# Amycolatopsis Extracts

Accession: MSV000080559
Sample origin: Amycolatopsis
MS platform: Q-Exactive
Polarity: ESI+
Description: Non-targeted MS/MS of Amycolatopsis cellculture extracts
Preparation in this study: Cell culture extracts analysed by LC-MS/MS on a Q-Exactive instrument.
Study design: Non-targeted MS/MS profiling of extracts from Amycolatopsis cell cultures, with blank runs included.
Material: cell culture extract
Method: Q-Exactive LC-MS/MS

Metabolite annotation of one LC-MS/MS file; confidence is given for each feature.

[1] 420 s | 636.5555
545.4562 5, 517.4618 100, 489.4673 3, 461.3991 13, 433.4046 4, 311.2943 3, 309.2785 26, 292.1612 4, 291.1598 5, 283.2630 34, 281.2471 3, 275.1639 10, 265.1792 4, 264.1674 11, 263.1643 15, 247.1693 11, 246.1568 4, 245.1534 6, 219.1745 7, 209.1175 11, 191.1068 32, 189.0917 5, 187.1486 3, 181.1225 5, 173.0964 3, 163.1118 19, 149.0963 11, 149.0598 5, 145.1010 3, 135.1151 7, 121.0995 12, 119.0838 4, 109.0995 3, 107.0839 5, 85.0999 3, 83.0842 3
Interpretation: Likely formula C39H70O5 ([M+NH4]+, ion C39H74NO5+). (p = 0.91)

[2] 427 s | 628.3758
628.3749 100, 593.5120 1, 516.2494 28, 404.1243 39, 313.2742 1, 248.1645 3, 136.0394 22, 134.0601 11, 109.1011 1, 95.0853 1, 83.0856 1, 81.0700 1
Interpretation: Fragment formulas: 516.2494 C30H34N3O5+, 404.1243 C22H18N3O5+, 136.0394 C7H6NO2+, 134.0601 C8H8NO+. [M+H]+, C38H49N3O5, O(CC(CC)CCCC)c1ccc(-c2nc(-c3ccc(OC)cc3)nc(-c3ccc(OCC(CC)CCCC)cc3O)n2)c(O)c1, Bemotrizinol [level 2]

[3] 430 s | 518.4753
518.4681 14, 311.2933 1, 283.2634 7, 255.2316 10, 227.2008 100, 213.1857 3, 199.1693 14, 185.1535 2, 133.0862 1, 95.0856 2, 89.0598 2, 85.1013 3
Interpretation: Likely formula C30H60O5 ([M+NH4]+, ion C30H64NO5+). (p = 0.97).
Ranked candidates for C30H60O5 [M+NH4]+: 2-[2-(2-dodecoxyethoxy)ethoxy]ethyl dodecanoate, CCCCCCCCCCCCOCCOCCOCCOC(=O)CCCCCCCCCCC 0.45; 2-[2-(2-tetradecoxyethoxy)ethoxy]ethyl decanoate, CCCCCCCCCCCCCCOCCOCCOCCOC(=O)CCCCCCCCC 0.06; CCCCCCCCCCCCCCCCCCCCCCCC(=O)OCCOCCOCCO (in silico) 0.05; none of these 0.44

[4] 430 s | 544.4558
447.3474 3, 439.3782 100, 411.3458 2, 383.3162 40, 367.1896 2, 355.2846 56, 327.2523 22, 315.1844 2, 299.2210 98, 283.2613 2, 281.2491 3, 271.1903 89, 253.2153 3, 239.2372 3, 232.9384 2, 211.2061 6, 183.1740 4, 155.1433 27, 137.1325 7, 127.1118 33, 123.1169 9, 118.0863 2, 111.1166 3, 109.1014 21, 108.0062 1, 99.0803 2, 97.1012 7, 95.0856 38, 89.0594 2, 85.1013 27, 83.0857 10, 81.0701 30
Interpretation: Likely formula C31H58O6 ([M+NH4]+, ion C31H62NO6+). (p = 0.96)

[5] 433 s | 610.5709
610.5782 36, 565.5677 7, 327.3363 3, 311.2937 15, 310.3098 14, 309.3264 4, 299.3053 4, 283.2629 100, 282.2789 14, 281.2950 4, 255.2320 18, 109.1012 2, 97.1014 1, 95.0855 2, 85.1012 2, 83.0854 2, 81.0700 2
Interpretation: No annotation.

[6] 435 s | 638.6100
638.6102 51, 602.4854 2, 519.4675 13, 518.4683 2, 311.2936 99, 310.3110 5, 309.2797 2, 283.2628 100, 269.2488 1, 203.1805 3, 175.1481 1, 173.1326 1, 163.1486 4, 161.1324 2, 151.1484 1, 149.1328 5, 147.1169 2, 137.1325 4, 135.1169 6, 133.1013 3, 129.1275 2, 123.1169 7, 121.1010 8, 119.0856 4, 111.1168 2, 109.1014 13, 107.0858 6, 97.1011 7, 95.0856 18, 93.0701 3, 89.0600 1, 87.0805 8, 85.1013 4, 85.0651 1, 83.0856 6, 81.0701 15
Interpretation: Main product ions: 311.2936 C20H39O2+, 283.2628 C18H35O2+, 95.0856 C7H11+, 81.0701 C6H9+. Composition C40H80NO4+; not identified further. (p = 0.95)

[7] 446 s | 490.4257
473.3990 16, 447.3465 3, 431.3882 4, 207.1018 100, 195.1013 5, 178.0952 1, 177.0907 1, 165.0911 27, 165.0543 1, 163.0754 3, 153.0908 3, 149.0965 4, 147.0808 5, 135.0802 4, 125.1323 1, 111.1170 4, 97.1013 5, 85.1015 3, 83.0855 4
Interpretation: Level 3: C31H52O3 | [M+NH4]+ | alpha-TOCHOPHERYL ACETATE or isomer | CC(=O)Oc1c(C)c(C)c2c(c1C)CCC(C)(CCCC(C)CCCC(C)CCCC(C)C)O2 The spectrum does not place double bonds or branches.

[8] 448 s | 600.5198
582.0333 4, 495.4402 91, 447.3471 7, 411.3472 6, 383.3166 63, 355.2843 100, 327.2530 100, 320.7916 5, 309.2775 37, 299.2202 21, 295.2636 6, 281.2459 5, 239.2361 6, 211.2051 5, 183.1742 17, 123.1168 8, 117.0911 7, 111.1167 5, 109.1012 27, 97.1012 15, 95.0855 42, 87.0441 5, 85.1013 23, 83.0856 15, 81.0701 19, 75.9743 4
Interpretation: Lipid: TG 32:0 (C35H66O6, [M+NH4]+).

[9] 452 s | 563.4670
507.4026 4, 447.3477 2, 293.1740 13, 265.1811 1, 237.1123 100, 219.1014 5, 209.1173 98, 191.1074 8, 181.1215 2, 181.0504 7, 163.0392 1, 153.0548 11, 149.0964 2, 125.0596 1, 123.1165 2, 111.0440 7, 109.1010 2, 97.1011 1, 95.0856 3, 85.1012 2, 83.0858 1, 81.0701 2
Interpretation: Likely formula C35H62O5 ([M+H]+, ion C35H63O5+). (p = 0.97)

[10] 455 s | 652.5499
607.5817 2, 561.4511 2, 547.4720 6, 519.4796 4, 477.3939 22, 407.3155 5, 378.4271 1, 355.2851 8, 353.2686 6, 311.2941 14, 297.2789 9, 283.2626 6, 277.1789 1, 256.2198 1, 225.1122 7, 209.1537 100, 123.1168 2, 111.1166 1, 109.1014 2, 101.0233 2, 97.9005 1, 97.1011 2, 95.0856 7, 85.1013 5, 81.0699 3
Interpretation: Lipid: TG 36:2 (C39H70O6, [M+NH4]+).

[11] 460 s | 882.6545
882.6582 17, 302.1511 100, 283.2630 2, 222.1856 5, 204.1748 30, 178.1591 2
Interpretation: Unassigned.

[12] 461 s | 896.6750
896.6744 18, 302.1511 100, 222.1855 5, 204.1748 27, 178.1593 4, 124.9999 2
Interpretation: No confident match or formula.

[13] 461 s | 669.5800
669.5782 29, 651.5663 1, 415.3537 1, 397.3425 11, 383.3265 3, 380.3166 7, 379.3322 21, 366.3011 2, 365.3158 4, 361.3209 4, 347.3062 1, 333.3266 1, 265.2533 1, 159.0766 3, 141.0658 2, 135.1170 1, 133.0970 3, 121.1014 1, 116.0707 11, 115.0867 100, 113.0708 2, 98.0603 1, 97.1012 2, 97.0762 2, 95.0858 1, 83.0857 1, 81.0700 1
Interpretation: Likely formula C39H76N2O6 ([M+H]+, ion C39H77N2O6+). Likely class: Carboxylic acids and derivatives. (p = 0.99).
Ranked candidates for C39H76N2O6 [M+H]+: CCCCCCCCCCCCCCCC(CC(=O)NC(CCCN)C(=O)O)OC(=O)CC(O)CCCCCCCCCCCCC (in silico) 0.06; CC(C)CCCCCCCCCCCC(O)CC(=O)OC(CCCCCCCCCCCC(C)C)CC(=O)NC(CCCN)C(=O)O (in silico) 0.04; none of these 0.90

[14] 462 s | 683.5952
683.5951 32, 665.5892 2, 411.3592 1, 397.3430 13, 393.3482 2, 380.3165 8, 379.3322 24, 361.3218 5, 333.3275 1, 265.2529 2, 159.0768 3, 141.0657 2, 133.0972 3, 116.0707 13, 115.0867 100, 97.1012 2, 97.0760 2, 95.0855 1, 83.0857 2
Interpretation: Likely formula C40H78N2O6 ([M+H]+, ion C40H79N2O6+). Likely class: Carboxylic acids and derivatives. (p = 0.97)

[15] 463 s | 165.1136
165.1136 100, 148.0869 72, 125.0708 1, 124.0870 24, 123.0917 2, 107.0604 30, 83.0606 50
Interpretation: Composition C8H13N4+; not identified further. (p = 1.00)

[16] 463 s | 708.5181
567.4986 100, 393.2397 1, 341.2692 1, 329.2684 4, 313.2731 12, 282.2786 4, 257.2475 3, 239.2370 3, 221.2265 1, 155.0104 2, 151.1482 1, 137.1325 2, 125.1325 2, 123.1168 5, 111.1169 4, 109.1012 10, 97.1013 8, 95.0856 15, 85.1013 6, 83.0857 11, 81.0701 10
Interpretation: Composition C37H75NO9P+; not identified further. Likely class: Glycerophospholipids. (p = 0.96)

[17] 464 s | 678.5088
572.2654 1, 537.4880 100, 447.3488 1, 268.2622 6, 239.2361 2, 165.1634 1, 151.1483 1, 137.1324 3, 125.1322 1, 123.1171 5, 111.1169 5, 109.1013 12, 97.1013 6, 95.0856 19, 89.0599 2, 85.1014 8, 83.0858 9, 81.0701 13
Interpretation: PE 31:0, C36H72NO8P, [M+H]+; phosphatidylethanolamine by its class-specific fragments. Only the total of carbons and double bonds is known.

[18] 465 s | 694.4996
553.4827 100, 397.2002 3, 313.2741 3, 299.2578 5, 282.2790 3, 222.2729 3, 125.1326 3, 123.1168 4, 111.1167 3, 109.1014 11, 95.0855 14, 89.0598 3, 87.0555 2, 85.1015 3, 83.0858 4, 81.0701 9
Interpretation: Peaks explained: 553.4827 C34H65O5+, 299.2578 C18H35O3+, 123.1168 C9H15+, 109.1014 C8H13+, 95.0855 C7H11+, 81.0701 C6H9+. Composition C36H73NO9P+; not identified further. Likely class: Glycerophospholipids. (p = 0.99)
